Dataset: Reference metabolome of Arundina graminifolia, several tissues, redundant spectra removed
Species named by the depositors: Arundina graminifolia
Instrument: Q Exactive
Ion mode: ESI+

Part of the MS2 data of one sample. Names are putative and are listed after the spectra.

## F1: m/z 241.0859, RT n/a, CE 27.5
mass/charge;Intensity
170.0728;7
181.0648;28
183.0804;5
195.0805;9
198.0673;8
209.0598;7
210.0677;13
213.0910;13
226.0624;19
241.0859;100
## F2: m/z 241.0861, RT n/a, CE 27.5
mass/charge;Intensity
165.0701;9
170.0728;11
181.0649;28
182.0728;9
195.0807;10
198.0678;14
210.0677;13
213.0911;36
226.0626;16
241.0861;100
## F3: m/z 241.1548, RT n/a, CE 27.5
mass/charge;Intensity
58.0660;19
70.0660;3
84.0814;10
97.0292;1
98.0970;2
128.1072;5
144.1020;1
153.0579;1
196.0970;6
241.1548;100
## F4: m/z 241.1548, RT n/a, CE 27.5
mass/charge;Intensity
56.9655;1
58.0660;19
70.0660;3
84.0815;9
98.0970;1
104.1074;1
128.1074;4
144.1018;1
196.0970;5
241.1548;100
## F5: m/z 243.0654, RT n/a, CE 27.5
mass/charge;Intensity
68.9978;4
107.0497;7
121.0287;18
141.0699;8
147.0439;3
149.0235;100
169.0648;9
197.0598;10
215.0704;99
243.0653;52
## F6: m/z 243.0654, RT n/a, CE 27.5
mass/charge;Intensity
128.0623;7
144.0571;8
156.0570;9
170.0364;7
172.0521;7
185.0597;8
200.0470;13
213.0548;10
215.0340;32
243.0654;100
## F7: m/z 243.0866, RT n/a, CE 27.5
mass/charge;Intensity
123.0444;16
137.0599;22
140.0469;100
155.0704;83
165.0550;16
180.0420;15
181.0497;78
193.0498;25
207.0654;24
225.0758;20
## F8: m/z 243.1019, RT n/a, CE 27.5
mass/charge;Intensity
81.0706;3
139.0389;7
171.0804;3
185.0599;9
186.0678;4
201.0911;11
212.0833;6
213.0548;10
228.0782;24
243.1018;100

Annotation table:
F1 (241.0859): Likely formula C15H12O3 ([M+H]+, ion C15H13O3+). (p = 0.83).
Structure candidates for C15H12O3 [M+H]+, most likely first: 16% Plicatol B, COc1cc(O)cc2ccc3cccc(O)c3c12; 3% flavanthrinin, COc1cc(O)cc2ccc3cc(O)ccc3c12; 81% not listed
Peak formulas, by exact mass: m/z 170.0728 C12H10O+•; m/z 181.0648 C13H9O+ (loss of C2H4O2); m/z 183.0804 C13H11O+ (loss of C2H2O2); m/z 195.0805 C14H11O+ (loss of CH2O2); m/z 198.0673 C13H10O2+•; m/z 209.0598 C14H9O2+ (loss of CH4O); m/z 210.0677 C14H10O2+•; m/z 213.0910 C14H13O2+ (loss of CO); m/z 226.0624 C14H10O3+•; m/z 241.0859 C15H13O3+ (precursor)
F2 (241.0861): Likely formula C15H12O3 ([M+H]+, ion C15H13O3+). (p = 0.82).
Structure candidates for C15H12O3 [M+H]+, most likely first: 16% Plicatol B, COc1cc(O)cc2ccc3cccc(O)c3c12; 3% flavanthrinin, COc1cc(O)cc2ccc3cc(O)ccc3c12; 81% not listed
Peak formulas, by exact mass: m/z 165.0701 C13H9+ (loss of C2H4O3); m/z 170.0728 C12H10O+•; m/z 181.0649 C13H9O+ (loss of C2H4O2); m/z 182.0728 C13H10O+•; m/z 195.0807 C14H11O+ (loss of CH2O2); m/z 198.0678 C13H10O2+•; m/z 210.0677 C14H10O2+•; m/z 213.0911 C14H13O2+ (loss of CO); m/z 226.0626 C14H10O3+•; m/z 241.0861 C15H13O3+ (precursor)
F3 (241.1548): The ion is C12H21N2O3+. (p = 1.00).
Structure candidates, most likely first: 30% N,N-dimethyl-prolyl-proline, C[N+]1(C)CCCC1C(=O)N1CCCC1C(=O)O as [M]+; 3% CN(C)CCC=CC(=O)N1CCCC1C(=O)O as [M+H]+ (in silico); 67% not listed
Peak formulas, by exact mass: m/z 58.0660 C3H8N+; m/z 70.0660 C4H8N+; m/z 84.0814 C5H10N+; m/z 97.0292 C5H5O2+; m/z 98.0970 C6H12N+; m/z 128.1072 C7H14NO+; m/z 144.1020 C7H14NO2+ (loss of C5H7NO); m/z 196.0970 C10H14NO3+ (loss of C2H7N); m/z 241.1548 C12H21N2O3+ (precursor)
F4 (241.1548): The ion is C12H21N2O3+. (p = 1.00).
Structure candidates, most likely first: 30% N,N-dimethyl-prolyl-proline, C[N+]1(C)CCCC1C(=O)N1CCCC1C(=O)O as [M]+; 3% CN(C)CCC=CC(=O)N1CCCC1C(=O)O as [M+H]+ (in silico); 67% not listed
Peak formulas, by exact mass: m/z 58.0660 C3H8N+; m/z 70.0660 C4H8N+; m/z 84.0815 C5H10N+; m/z 98.0970 C6H12N+; m/z 104.1074 C5H14NO+; m/z 128.1074 C7H14NO+; m/z 144.1018 C7H14NO2+ (loss of C5H7NO); m/z 196.0970 C10H14NO3+ (loss of C2H7N); m/z 241.1548 C12H21N2O3+ (precursor)
F5 (243.0654): Likely formula C14H10O4 ([M+H]+, ion C14H11O4+).
Structure candidates for C14H10O4 [M+H]+, most likely first: 22% 6-hydroxy-3-(4-hydroxyphenyl)-3H-1-benzofuran-2-one, O=C1Oc2cc(O)ccc2C1c1ccc(O)cc1; 78% not listed
Peak formulas, by exact mass: m/z 68.9978 C3HO2+; m/z 107.0497 C7H7O+; m/z 121.0287 C7H5O2+; m/z 141.0699 C11H9+; m/z 149.0235 C8H5O3+ (loss of C6H6O); m/z 169.0648 C12H9O+ (loss of C2H2O3); m/z 197.0598 C13H9O2+ (loss of CH2O2); m/z 215.0704 C13H11O3+ (loss of CO); m/z 243.0653 C14H11O4+ (precursor)
F6 (243.0654): The ion is C14H11O4+. (p = 0.99).
Peak formulas, by exact mass: m/z 128.0623 C10H8+•; m/z 144.0571 C10H8O+•; m/z 156.0570 C11H8O+•; m/z 170.0364 C11H6O2+•; m/z 172.0521 C11H8O2+•; m/z 185.0597 C12H9O2+ (loss of C2H2O2); m/z 200.0470 C12H8O3+•; m/z 213.0548 C13H9O3+ (loss of CH2O); m/z 215.0340 C12H7O4+ (loss of C2H4); m/z 243.0654 C14H11O4+ (precursor)
F7 (243.0866): Likely formula C11H14O6 ([M+H]+, ion C11H15O6+). Class: Organooxygen compounds. (p = 0.98).
Structure candidates for C11H14O6 [M+H]+, most likely first: 48% 2,3-dihydroxy-1-(4-hydroxy-3,5-dimethoxyphenyl)propan-1-one, COc1cc(C(=O)C(O)CO)cc(OC)c1O; 4% methyl 2-hydroxy-2-(4-hydroxy-3,5-dimethoxyphenyl)acetate, COC(=O)C(O)c1cc(OC)c(O)c(OC)c1; 48% not listed
Peak formulas, by exact mass: m/z 123.0444 C7H7O2+; m/z 137.0599 C8H9O2+; m/z 140.0469 C7H8O3+•; m/z 155.0704 C8H11O3+ (loss of C3H4O3); m/z 165.0550 C9H9O3+ (loss of C2H6O3); m/z 180.0420 C9H8O4+•; m/z 181.0497 C9H9O4+ (loss of C2H6O2); m/z 193.0498 C10H9O4+ (loss of CH6O2); m/z 207.0654 C11H11O4+ (loss of 2 H2O); m/z 225.0758 C11H13O5+ (loss of H2O)
F8 (243.1019): The ion is C15H15O3+. (p = 1.00).
Peak formulas, by exact mass: m/z 81.0706 C6H9+; m/z 139.0389 C7H7O3+; m/z 171.0804 C12H11O+ (loss of C3H4O2); m/z 185.0599 C12H9O2+ (loss of C3H6O); m/z 186.0678 C12H10O2+•; m/z 201.0911 C13H13O2+ (loss of C2H2O); m/z 212.0833 C14H12O2+•; m/z 213.0548 C13H9O3+ (loss of C2H6); m/z 228.0782 C14H12O3+•; m/z 243.1018 C15H15O3+ (precursor)
